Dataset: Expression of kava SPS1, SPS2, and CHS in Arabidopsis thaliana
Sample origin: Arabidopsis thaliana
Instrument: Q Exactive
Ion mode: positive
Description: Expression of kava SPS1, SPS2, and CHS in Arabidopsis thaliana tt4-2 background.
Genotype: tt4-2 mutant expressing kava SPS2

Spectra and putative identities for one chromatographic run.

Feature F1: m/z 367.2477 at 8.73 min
m=275.201 i=78 "C18H27O2+ (loss of C3H8O3)" | m=223.133 i=57 "C13H19O3+" | m=163.112 i=95 "C11H15O+" | m=149.096 i=83 "C10H13O+" | m=145.101 i=57 "C11H13+" | m=135.117 i=56 "C10H15+" | m=133.101 i=42 "C10H13+" | m=121.101 i=74 "C9H13+" | m=119.086 i=44 "C9H11+" | m=111.044 i=71 "C6H7O2+" | m=107.086 i=91 "C8H11+" | m=95.086 i=47 "C7H11+" | m=95.049 i=92 "C6H7O+" | m=93.070 i=58 "C7H9+" | m=83.086 i=100 "C6H11+" | m=81.070 i=62 "C6H9+" | m=79.054 i=39 "C6H7+" | m=67.054 i=48 "C5H7+"
Identity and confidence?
Composition C21H35O5+; not identified further.

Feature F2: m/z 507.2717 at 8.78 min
m=335.258 i=100 "C21H35O3+" | m=173.021 i=21 "C3H10O6P+" | m=155.010 i=41 "C3H8O5P+" | m=149.132 i=13 "C11H17+" | m=135.117 i=19 "C10H15+" | m=133.101 i=19 "C10H13+" | m=121.101 i=28 "C9H13+" | m=119.086 i=18 "C9H11+" | m=109.101 i=23 "C8H13+" | m=107.086 i=23 "C8H11+" | m=105.070 i=17 "C8H9+" | m=98.984 i=25 "H4O4P+" | m=95.086 i=44 "C7H11+" | m=93.070 i=29 "C7H9+" | m=81.070 i=44 "C6H9+" | m=79.054 i=15 "C6H7+" | m=69.070 i=13 "C5H9+" | m=67.054 i=30 "C5H7+"
Identity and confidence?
[M+H]+ of LPG 18:3, C24H43O9P.

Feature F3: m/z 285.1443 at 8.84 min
m=170.081 i=91 "C8H12NO3+" | m=152.071 i=100 "C8H10NO2+" | m=140.071 i=5 "C7H10NO2+" | m=124.076 i=30 "C7H10NO+"
Best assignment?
Tentative composition C13H21N2O5+.

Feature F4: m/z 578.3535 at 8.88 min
m=381.264 i=24 "C22H37O5+" | m=349.237 i=62 | m=307.227 i=9 "C19H31O3+" | m=275.201 i=100 "C18H27O2+" | m=257.190 i=11 "C18H25O+" | m=247.205 i=11 "C17H27O+" | m=165.127 i=6 "C11H17O+" | m=163.112 i=8 "C11H15O+" | m=159.117 i=6 "C12H15+" | m=149.133 i=9 "C11H17+" | m=147.117 i=13 "C11H15+" | m=145.101 i=7 "C11H13+" | m=133.101 i=8 "C10H13+" | m=121.101 i=6 "C9H13+" | m=119.086 i=8 "C9H11+" | m=109.065 i=17 "C7H9O+" | m=83.086 i=8 "C6H11+" | m=81.070 i=12 "C6H9+"
Annotation?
Ion C28H52NO11+, likely [M+NH4]+ of C28H48O11; structure open.

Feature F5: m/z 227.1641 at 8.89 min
m=177.128 i=3 | m=159.117 i=11 "C12H15+ (loss of CH8O3)" | m=149.132 i=9 "C11H17+ (loss of C2H6O3)" | m=135.117 i=14 "C10H15+ (loss of C3H8O3)" | m=133.101 i=5 "C10H13+ (loss of C3H10O3)" | m=121.102 i=3 | m=121.065 i=3 | m=111.080 i=3 | m=107.086 i=6 "C8H11+" | m=101.116 i=3 | m=100.112 i=14 | m=97.065 i=3 | m=95.086 i=14 "C7H11+" | m=93.070 i=18 "C7H9+" | m=81.070 i=26 "C6H9+" | m=79.054 i=5 "C6H7+" | m=71.049 i=100 "C4H7O+" | m=67.054 i=15 "C5H7+"
What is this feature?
Composition C13H23O3+; not identified further. Class: Fatty Acyls.

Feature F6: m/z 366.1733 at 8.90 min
m=366.173 i=43 "C19H28NO4S+ (precursor)" | m=348.163 i=48 "C19H26NO3S+ (loss of H2O)" | m=323.168 i=64 "C18H27O3S+ (loss of HNCO)" | m=307.190 i=76 "C18H27O4+ (loss of CHNS)" | m=305.157 i=100 "C18H25O2S+ (loss of CH3NO2)" | m=289.180 i=75 "C18H25O3+ (loss of CH3NOS)" | m=271.169 i=41 "C18H23O2+ (loss of CH5NO2S)" | m=193.123 i=37 "C12H17O2+" | m=159.080 i=50 "C11H11O+" | m=151.058 i=37 "C9H11S+" | m=145.065 i=56 "C10H9O+" | m=125.096 i=76 "C8H13O+" | m=119.086 i=34 "C9H11+" | m=107.085 i=32 "C8H11+" | m=97.101 i=97 "C7H13+" | m=83.086 i=43 "C6H11+" | m=79.054 i=34 "C6H7+" | m=55.055 i=32 "C4H7+"
Annotation?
Composition C19H28NO4S+; not identified further.

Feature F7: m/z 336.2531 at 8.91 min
m=336.254 i=12 "C20H34NO3+ (precursor)" | m=319.226 i=6 "C20H31O3+ (loss of NH3)" | m=318.243 i=100 "C20H32NO2+ (loss of H2O)" | m=293.211 i=2 | m=275.201 i=32 "C18H27O2+ (loss of C2H7NO)" | m=274.217 i=2 | m=257.190 i=6 "C18H25O+ (loss of C2H9NO2)" | m=250.180 i=3 | m=247.207 i=2 | m=173.133 i=3 | m=159.117 i=3 | m=151.096 i=2 | m=147.117 i=2 | m=145.101 i=2 | m=133.101 i=3 | m=105.070 i=2 | m=93.070 i=3 | m=62.060 i=71 "C2H8NO+"
What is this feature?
Ion C20H34NO3+, likely [M+H]+ of C20H33NO3; structure open.
Chance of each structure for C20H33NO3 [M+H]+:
- CCC=CCC1C(=O)C=CC1CCCCCCCC(=O)NCCO, p=32%
- CCC=CCC1C=CC(=O)C1CCCCCCCC(=O)NCCO (in silico), p=3%
- not listed, p=65%

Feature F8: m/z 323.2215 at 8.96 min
m=231.174 i=63 "C16H23O+ (loss of C3H8O3)" | m=213.164 i=68 "C16H21+" | m=203.179 i=30 "C15H23+" | m=189.164 i=28 "C14H21+" | m=171.117 i=42 "C13H15+" | m=157.101 i=26 "C12H13+" | m=147.117 i=79 "C11H15+" | m=145.101 i=23 "C11H13+" | m=135.117 i=45 "C10H15+" | m=133.101 i=100 "C10H13+" | m=121.101 i=42 "C9H13+" | m=119.086 i=47 "C9H11+" | m=107.086 i=33 "C8H11+" | m=105.070 i=31 "C8H9+" | m=93.070 i=32 "C7H9+" | m=91.054 i=22 "C7H7+" | m=81.070 i=25 "C6H9+" | m=79.054 i=23 "C6H7+"
Annotation?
Composition C19H31O4+; not identified further.

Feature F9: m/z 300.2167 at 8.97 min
m=265.180 i=51 "C16H25O3+ (loss of H2O + NH3)" | m=247.169 i=100 "C16H23O2+ (loss of 2 H2O + NH3)" | m=229.159 i=36 "C16H21O+ (loss of H9NO3)" | m=219.174 i=34 "C15H23O+ (loss of CH7NO3)" | m=201.164 i=32 "C15H21+ (loss of CH9NO4)" | m=163.112 i=38 "C11H15O+" | m=149.096 i=85 "C10H13O+" | m=137.096 i=45 "C9H13O+" | m=135.081 i=53 "C9H11O+" | m=133.101 i=25 "C10H13+" | m=131.086 i=25 "C10H11+" | m=121.101 i=44 "C9H13+" | m=119.086 i=32 "C9H11+" | m=109.065 i=77 "C7H9O+" | m=95.086 i=34 "C7H11+" | m=83.086 i=31 "C6H11+" | m=81.070 i=89 "C6H9+" | m=69.070 i=43 "C5H9+"
Annotation?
Ion C16H30NO4+, likely [M+NH4]+ of C16H26O4; structure open.

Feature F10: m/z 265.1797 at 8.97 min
m=265.180 i=44 "C16H25O3+ (precursor)" | m=247.169 i=52 "C16H23O2+ (loss of H2O)" | m=219.174 i=29 | m=149.096 i=77 "C10H13O+" | m=145.101 i=28 "C11H13+" | m=137.096 i=43 "C9H13O+" | m=135.080 i=81 "C9H11O+" | m=131.086 i=29 "C10H11+" | m=121.101 i=35 "C9H13+" | m=119.086 i=37 "C9H11+" | m=109.065 i=79 "C7H9O+" | m=107.086 i=30 "C8H11+" | m=107.049 i=30 "C7H7O+" | m=95.086 i=37 "C7H11+" | m=93.070 i=46 "C7H9+" | m=83.086 i=70 "C6H11+" | m=81.070 i=100 "C6H9+" | m=69.070 i=49 "C5H9+"
What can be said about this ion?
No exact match. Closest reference: FA 18:3;O2 ([M+H-H2O]+ 293.2111), shifted by -28.0313 (-C2H4). (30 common, 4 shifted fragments) Ion formula C16H25O3+. The link is tentative. Co-elutes with F9, which gives this ion as a fragment: possibly formed in the source.

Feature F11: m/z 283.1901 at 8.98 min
m=247.169 i=31 "C16H23O2+ (loss of 2 H2O)" | m=149.096 i=83 "C10H13O+" | m=137.096 i=43 "C9H13O+" | m=135.081 i=57 "C9H11O+" | m=131.086 i=35 "C10H11+" | m=123.081 i=37 "C8H11O+" | m=121.101 i=48 "C9H13+" | m=119.086 i=34 "C9H11+" | m=109.101 i=33 "C8H13+" | m=109.065 i=49 "C7H9O+" | m=107.086 i=33 "C8H11+" | m=97.065 i=33 "C6H9O+" | m=95.086 i=50 "C7H11+" | m=95.049 i=27 "C6H7O+" | m=93.070 i=38 "C7H9+" | m=81.070 i=100 "C6H9+" | m=69.070 i=73 "C5H9+" | m=67.054 i=30 "C5H7+"
Which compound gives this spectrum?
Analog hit: FA 18:2;O3 | [M+H-H2O]+ | delta -28.0313 | -C2H4. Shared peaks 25, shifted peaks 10. Ion formula C16H27O4+. Treat the relationship as a lead only.

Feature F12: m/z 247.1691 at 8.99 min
m=247.170 i=100 "C16H23O2+ (precursor)" | m=229.159 i=40 "C16H21O+ (loss of H2O)" | m=201.164 i=25 "C15H21+ (loss of CH2O2)" | m=165.092 i=11 | m=149.096 i=49 "C10H13O+ (loss of C6H10O)" | m=145.102 i=36 "C11H13+" | m=137.097 i=11 "C9H13O+" | m=135.081 i=39 "C9H11O+" | m=133.102 i=13 "C10H13+" | m=131.086 i=21 "C10H11+" | m=121.102 i=11 "C9H13+" | m=119.086 i=28 "C9H11+" | m=109.065 i=53 "C7H9O+" | m=107.086 i=14 "C8H11+" | m=105.070 i=11 "C8H9+" | m=95.086 i=12 "C7H11+" | m=93.070 i=11 "C7H9+" | m=81.070 i=65 "C6H9+"
What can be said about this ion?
Composition C16H23O2+; not identified further. Possibly an in-source product of F9.

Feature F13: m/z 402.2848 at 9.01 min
m=275.201 i=33 "C18H27O2+" | m=269.175 i=98 "C15H25O4+" | m=255.159 i=65 "C14H23O4+" | m=159.117 i=57 "C12H15+" | m=149.133 i=70 "C11H17+" | m=147.117 i=32 "C11H15+" | m=145.101 i=30 "C11H13+" | m=135.117 i=66 "C10H15+" | m=133.101 i=45 "C10H13+" | m=121.101 i=35 "C9H13+" | m=119.086 i=31 "C9H11+" | m=107.086 i=45 "C8H11+" | m=97.065 i=34 "C6H9O+" | m=95.086 i=40 "C7H11+" | m=93.070 i=72 "C7H9+" | m=81.070 i=100 "C6H9+" | m=69.070 i=39 "C5H9+" | m=67.054 i=54 "C5H7+"
Best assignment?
Ion C21H40NO6+, likely [M+NH4]+ of C21H36O6; structure open.

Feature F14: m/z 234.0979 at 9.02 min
m=234.098 i=55 "C10H20NOS2+ (precursor)" | m=170.100 i=100 "C9H16NS+ (loss of CH4OS)" | m=161.100 i=12 "C8H17OS+ (loss of C2H3NS)" | m=137.120 i=19 | m=136.112 i=6 "C9H14N+ (loss of CH6OS2)" | m=128.053 i=9 "C6H10NS+" | m=126.128 i=3 "C8H16N+" | m=119.085 i=3 "C9H11+" | m=114.037 i=18 "C5H8NS+" | m=111.117 i=5 | m=109.101 i=6 | m=102.037 i=4 | m=84.081 i=3 | m=70.065 i=3 | m=69.070 i=67 | m=67.054 i=3 | m=65.006 i=9 | m=55.055 i=4
Annotation?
Formula C10H19NOS2, ion [M+H]+. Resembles 1-isothiocyanato-8-methanesulfinyloctane (C(=S)=NCCCCCCCCS(C)=O) but not peak for peak; possibly an isomer.

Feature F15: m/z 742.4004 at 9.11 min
m=545.311 i=20 "C31H45O8+" | m=339.216 i=42 "C19H31O5+" | m=321.206 i=100 "C19H29O4+" | m=299.149 i=49 "C15H23O6+" | m=265.180 i=53 "C16H25O3+" | m=247.169 i=51 "C16H23O2+" | m=229.159 i=15 "C16H21O+" | m=225.112 i=18 "C12H17O4+" | m=219.174 i=22 "C15H23O+" | m=201.164 i=8 "C15H21+" | m=197.117 i=7 "C11H17O3+" | m=189.091 i=12 "C12H13O2+" | m=179.107 i=18 "C11H15O2+" | m=163.111 i=12 "C11H15O+" | m=161.096 i=12 "C11H13O+" | m=151.111 i=11 "C10H15O+" | m=149.097 i=7 "C10H13O+" | m=133.101 i=20 "C10H13+"
Identity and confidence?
Ion C37H60NO14+, likely [M+NH4]+ of C37H56O14; structure open.

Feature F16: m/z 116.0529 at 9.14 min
m=116.053 i=9 "C5H10NS+ (precursor)" | m=88.076 i=3 | m=88.022 i=100 "C3H6NS+ (loss of C2H4)" | m=72.028 i=3 | m=70.065 i=78 "C4H8N+ (loss of CH2S)" | m=59.990 i=71 "CH2NS+ (loss of C4H8)"
Best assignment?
Ion C5H10NS+, likely [M+H]+ of C5H9NS; structure open.
Chance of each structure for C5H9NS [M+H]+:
- Butyl isothiocyanate, CCCCN=C=S, p=22%
- butyl thiocyanate, CCCCSC#N, p=3%
- not listed, p=75%

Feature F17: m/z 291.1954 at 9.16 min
m=291.195 i=46 "C18H27O3+ (precursor)" | m=273.185 i=46 "C18H25O2+ (loss of H2O)" | m=249.149 i=20 | m=161.096 i=18 "C11H13O+" | m=149.096 i=17 "C10H13O+" | m=147.080 i=37 "C10H11O+" | m=145.101 i=34 "C11H13+" | m=135.080 i=100 "C9H11O+" | m=131.086 i=25 "C10H11+" | m=119.086 i=43 "C9H11+" | m=117.070 i=18 "C9H9+" | m=109.065 i=74 "C7H9O+" | m=107.086 i=26 "C8H11+" | m=95.049 i=47 "C6H7O+" | m=93.070 i=22 "C7H9+" | m=81.070 i=54 "C6H9+" | m=79.054 i=17 "C6H7+" | m=67.054 i=21 "C5H7+"
Identity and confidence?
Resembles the [M+H-H2O]+ spectrum of FA 18:3;O2 (m/z 293.2111); the precursor differs by -H2. (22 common, 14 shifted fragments) That gives C18H27O3+. The formula is firmer than the structure.

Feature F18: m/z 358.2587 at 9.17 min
m=291.195 i=84 "C18H27O3+ (loss of CH9NO2)" | m=273.185 i=54 "C18H25O2+ (loss of CH11NO3)" | m=191.107 i=22 "C12H15O2+" | m=189.112 i=61 "C9H17O4+" | m=181.122 i=25 "C11H17O2+" | m=165.091 i=20 "C10H13O2+" | m=163.111 i=22 "C11H15O+" | m=153.091 i=19 "C9H13O2+" | m=145.101 i=21 "C11H13+" | m=137.096 i=57 "C9H13O+" | m=125.096 i=100 "C8H13O+" | m=123.080 i=43 "C8H11O+" | m=119.085 i=23 "C9H11+" | m=111.044 i=51 "C6H7O2+" | m=107.086 i=24 "C8H11+" | m=97.101 i=58 "C7H13+" | m=83.086 i=22 "C6H11+" | m=81.070 i=56 "C6H9+"
What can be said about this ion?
Ion C19H36NO5+, likely [M+NH4]+ of C19H32O5; structure open.

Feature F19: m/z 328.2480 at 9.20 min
m=275.201 i=56 "C18H27O2+ (loss of 2 H2O + NH3)" | m=189.112 i=100 "C9H17O4+" | m=171.102 i=21 "C9H15O3+" | m=153.091 i=8 "C9H13O2+" | m=149.096 i=11 "C10H13O+" | m=147.117 i=8 "C11H15+" | m=145.101 i=7 "C11H13+" | m=143.107 i=7 "C8H15O2+" | m=133.101 i=10 "C10H13+" | m=125.096 i=84 "C8H13O+" | m=107.086 i=62 "C8H11+" | m=105.070 i=8 "C8H9+" | m=97.101 i=38 "C7H13+" | m=95.086 i=8 "C7H11+" | m=83.085 i=12 "C6H11+" | m=81.070 i=8 "C6H9+" | m=79.054 i=7 "C6H7+" | m=69.070 i=20 "C5H9+"
Which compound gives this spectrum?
Composition C18H34NO4+; not identified further.

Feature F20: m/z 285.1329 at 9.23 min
m=165.076 i=5 "C6H13O5+" | m=147.065 i=17 "C6H11O4+" | m=129.055 i=47 "C6H9O3+" | m=121.065 i=53 "C8H9O+" | m=111.044 i=35 "C6H7O2+" | m=105.070 i=6 "C8H9+" | m=103.039 i=14 "C4H7O3+" | m=99.044 i=10 "C5H7O2+" | m=93.070 i=12 "C7H9+" | m=91.039 i=4 | m=87.044 i=9 "C4H7O2+" | m=85.028 i=24 "C4H5O2+" | m=83.049 i=33 "C5H7O+" | m=81.034 i=4 "C5H5O+" | m=71.049 i=5 "C4H7O+" | m=69.034 i=100 "C4H5O+" | m=61.029 i=7 "C2H5O2+" | m=57.034 i=7 "C3H5O+"
Identity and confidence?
Ion C14H21O6+, likely [M+H]+ of C14H20O6; structure open.
Chance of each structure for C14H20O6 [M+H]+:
- Cc1ccc(C2OCC(O)C(C(O)C(O)CO)O2)cc1, p=9%
- Cc1ccc(C2OC(CO)C(O)C(C(O)CO)O2)cc1, p=9%
- OCC(O)C1OCc2ccccc2COC1C(O)CO, p=6%
- not listed, p=76%
